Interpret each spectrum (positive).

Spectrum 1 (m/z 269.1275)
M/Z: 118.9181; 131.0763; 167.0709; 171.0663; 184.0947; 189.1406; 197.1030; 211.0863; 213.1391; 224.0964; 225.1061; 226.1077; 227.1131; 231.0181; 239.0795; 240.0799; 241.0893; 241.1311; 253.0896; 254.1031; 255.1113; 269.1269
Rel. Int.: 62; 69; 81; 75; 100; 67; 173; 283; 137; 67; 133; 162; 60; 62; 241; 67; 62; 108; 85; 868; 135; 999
Peaks explained: 255.1113 C15H15N2O2+, 239.0795 C14H11N2O2+, 211.0863 C13H11N2O+. Likely formula C16H16N2O2 ([M+H]+, ion C16H17N2O2+). Confidence 0.96. RT = 6.4 min

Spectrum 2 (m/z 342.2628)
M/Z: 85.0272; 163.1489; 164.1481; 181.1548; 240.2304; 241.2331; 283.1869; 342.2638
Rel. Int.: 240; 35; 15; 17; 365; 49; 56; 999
Assigned ions: 240.2304 C15H30NO+, 85.0272 C4H5O2+. Ion formula C19H36NO4+; adduct and structure open. Class: Fatty Acyls. Confidence 1.00. RT = 6.8 min

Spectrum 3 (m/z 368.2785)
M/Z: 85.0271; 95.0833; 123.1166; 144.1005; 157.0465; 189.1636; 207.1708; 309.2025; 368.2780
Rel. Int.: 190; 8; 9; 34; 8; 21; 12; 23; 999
Fragments: 309.2025 C18H29O4+, 144.1005 C7H14NO2+, 85.0271 C4H5O2+. Level 3: CAR 14:2 | C21H37NO4 | [M+H]+. RT = 7.1 min

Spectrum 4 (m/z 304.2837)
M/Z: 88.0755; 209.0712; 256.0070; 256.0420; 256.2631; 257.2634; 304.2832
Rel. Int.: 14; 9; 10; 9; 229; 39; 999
Fragments: 256.2631 C16H34NO+, 88.0755 C4H10NO+. Ion formula C17H38NO3+; adduct and structure open. Confidence 0.93. RT = 7.2 min

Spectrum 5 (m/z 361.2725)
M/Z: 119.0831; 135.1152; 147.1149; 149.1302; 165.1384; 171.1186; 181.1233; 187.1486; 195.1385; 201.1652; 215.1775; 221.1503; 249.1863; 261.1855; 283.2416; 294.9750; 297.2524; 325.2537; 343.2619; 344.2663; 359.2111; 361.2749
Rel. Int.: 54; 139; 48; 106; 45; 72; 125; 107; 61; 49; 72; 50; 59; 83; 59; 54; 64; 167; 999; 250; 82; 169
Fragments: 343.2619 C23H35O2+, 149.1302 C11H17+, 135.1152 C10H15+. Ion formula C23H37O3+; adduct and structure open. Confidence 1.00. RT = 7.3 min

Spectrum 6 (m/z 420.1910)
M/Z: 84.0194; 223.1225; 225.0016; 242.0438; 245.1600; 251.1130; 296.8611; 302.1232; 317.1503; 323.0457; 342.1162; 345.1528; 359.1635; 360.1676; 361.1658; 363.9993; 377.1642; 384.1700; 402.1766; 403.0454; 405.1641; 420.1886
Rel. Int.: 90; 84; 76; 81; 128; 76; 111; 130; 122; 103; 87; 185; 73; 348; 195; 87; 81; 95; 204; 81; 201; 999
Fragments: 402.1766 C21H25FN3O4+, 384.1700 C21H23FN3O3+, 360.1676 C19H23FN3O3+. Formula C21H26FN3O5 ([M+H]+), rings plus double bonds: 10. No structure assigned. RT = 7.3 min

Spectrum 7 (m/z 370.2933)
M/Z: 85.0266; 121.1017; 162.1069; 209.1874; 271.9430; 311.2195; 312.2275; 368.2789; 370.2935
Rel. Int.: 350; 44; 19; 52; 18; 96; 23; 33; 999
Assigned ions: 311.2195 C18H31O4+, 85.0266 C4H5O2+. Ion formula C21H40NO4+; adduct and structure open. Confidence 1.00. RT = 7.4 min

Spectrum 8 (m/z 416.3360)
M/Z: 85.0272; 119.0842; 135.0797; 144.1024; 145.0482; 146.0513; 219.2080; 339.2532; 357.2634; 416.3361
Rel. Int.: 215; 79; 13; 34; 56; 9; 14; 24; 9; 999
Main product ions: 119.0842 C9H11+, 85.0272 C4H5O2+. Ion formula C23H46NO5+; adduct and structure open. Class: Fatty Acyls. Confidence 0.99. RT = 7.9 min

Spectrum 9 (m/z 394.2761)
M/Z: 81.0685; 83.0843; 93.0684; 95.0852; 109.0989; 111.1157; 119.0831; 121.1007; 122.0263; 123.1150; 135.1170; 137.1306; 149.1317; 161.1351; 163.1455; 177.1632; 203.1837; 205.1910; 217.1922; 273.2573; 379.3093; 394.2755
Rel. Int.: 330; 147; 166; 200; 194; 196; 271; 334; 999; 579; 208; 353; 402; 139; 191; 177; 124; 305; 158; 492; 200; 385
Fragment formulas: 149.1317 C11H17+, 137.1306 C10H17+, 123.1150 C9H15+, 122.0263 C3H8NO2S+. Likely formula C23H39NO2S ([M+H]+, ion C23H40NO2S+). Class: Prenol lipids. Confidence 0.95. RT = 8.5 min.
Possible structures for C23H39NO2S [M+H]+ (probability): S-geranylgeranyl-cysteine, CC(C)=CCCC(C)=CCCC(C)=CCCC(C)=CCSCC(N)C(=O)O 0.26; CC(C)=CCCC(C)=CCC(C=C(C)CCC=C(C)C)SCC(N)C(=O)O 0.06; CC(C)=CCCC(C)=CCCC(C)=CCCC(C)=CCNC(CS)C(=O)O 0.06; other 0.62

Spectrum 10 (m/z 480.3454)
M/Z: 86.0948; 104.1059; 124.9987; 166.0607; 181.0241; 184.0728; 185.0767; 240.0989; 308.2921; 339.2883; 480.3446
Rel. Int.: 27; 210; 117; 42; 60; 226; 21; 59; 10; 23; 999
Peaks explained: 184.0728 C5H15NO4P+, 124.9987 C2H6O4P+, 104.1059 C5H14NO+. Likely formula C24H50NO6P ([M+H]+, ion C24H51NO6P+). Class: Glycerophospholipids. Confidence 0.99. RT = 8.7 min

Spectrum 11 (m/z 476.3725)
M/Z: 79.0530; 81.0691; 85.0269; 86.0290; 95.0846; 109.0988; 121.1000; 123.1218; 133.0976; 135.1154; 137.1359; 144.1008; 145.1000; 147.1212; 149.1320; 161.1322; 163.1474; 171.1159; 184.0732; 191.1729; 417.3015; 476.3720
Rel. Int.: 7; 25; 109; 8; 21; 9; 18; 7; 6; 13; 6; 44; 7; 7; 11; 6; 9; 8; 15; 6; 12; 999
Fragments: 144.1008 C7H14NO2+, 95.0846 C7H11+, 85.0269 C4H5O2+, 81.0691 C6H9+. Ion formula C29H50NO4+; adduct and structure open. Class: Fatty Acyls. Confidence 1.00. RT = 9.1 min

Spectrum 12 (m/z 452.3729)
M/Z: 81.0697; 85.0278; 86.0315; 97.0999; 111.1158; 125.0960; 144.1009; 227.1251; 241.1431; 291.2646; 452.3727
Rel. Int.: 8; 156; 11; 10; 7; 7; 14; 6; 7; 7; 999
Fragments: 144.1009 C7H14NO2+, 97.0999 C7H13+, 85.0278 C4H5O2+. Ion formula C27H50NO4+; adduct and structure open. Class: Fatty Acyls. Confidence 1.00. RT = 9.2 min

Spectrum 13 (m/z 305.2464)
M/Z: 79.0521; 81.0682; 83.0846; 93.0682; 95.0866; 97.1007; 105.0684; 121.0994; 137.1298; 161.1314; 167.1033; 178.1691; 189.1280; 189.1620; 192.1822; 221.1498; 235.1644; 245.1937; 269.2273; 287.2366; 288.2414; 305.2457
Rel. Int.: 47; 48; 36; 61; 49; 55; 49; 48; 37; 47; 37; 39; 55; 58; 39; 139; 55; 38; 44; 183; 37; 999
Peaks explained: 287.2366 C20H31O+, 189.1620 C14H21+, 97.1007 C7H13+, 93.0682 C7H9+. Ion formula C20H33O2+; adduct and structure open. Confidence 1.00. RT = 10.4 min

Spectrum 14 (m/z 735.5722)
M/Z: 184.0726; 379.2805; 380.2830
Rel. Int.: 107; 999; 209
Ion formula C42H80NaO8+; adduct and structure open. Class: Glycerolipids. Confidence 0.95. RT = 10.4 min

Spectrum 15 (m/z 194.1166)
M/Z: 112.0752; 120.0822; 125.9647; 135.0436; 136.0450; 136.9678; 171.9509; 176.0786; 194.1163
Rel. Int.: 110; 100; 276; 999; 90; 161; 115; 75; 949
Main product ions: 135.0436 C8H7O2+, 112.0752 C6H10NO+. Likely formula C11H15NO2 ([M+H]+, ion C11H16NO2+). Confidence 0.92. RT = 11.4 min.
Possible structures for C11H15NO2 [M+H]+ (probability): CNC(C)Cc1cccc(C(=O)O)c1 (in silico) 0.14; other 0.86

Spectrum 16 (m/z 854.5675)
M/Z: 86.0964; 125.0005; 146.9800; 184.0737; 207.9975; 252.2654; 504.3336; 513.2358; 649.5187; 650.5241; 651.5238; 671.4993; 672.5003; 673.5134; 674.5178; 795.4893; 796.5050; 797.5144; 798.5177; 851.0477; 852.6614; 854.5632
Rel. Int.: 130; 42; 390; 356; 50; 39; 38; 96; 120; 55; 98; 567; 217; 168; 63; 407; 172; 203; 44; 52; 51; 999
Assigned ions: 795.4893 C45H73NaO8P+, 513.2358 C27H39NaO6P+, 252.2654 C17H34N+, 184.0737 C12H10NO+, 146.9800 C2H5NaO4P+, 86.0964 C5H12N+. Likely formula C48H82NO8P ([M+Na]+, ion C48H82NNaO8P+). Class: Glycerophospholipids. Confidence 0.91. RT = 11.7 min

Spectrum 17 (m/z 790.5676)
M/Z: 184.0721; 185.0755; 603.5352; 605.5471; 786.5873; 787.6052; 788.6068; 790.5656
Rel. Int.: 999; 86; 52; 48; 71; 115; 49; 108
Peaks explained: 605.5471 C39H73O4+, 184.0721 C5H15NO4P+. Lipid: PC O-38:7 (C46H80NO7P, [M+H]+). Sum composition; the individual chains are not resolved. RT = 11.9 min

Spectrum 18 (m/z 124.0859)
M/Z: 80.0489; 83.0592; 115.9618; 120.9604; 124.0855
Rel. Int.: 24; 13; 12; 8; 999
Peaks explained: 83.0592 C4H7N2+, 80.0489 C5H6N+. Ion formula C6H10N3+; adduct and structure open. Confidence 0.92. RT = 12.4 min

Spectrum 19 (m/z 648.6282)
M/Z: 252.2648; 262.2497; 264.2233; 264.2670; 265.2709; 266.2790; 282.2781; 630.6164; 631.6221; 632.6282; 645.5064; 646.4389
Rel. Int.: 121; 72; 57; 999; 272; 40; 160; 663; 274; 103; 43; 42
Fragment formulas: 630.6164 C42H80NO2+, 282.2781 C18H36NO+, 264.2670 C18H34N+. Cer 18:1;O2/24:1, C42H81NO3, [M+H]+; ceramide by its class-specific fragments. Double-bond positions are not determined. RT = 12.6 min

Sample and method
Source: Mus musculus
Instrument: maXis
Data set: CalTech murine model autism study
Tags: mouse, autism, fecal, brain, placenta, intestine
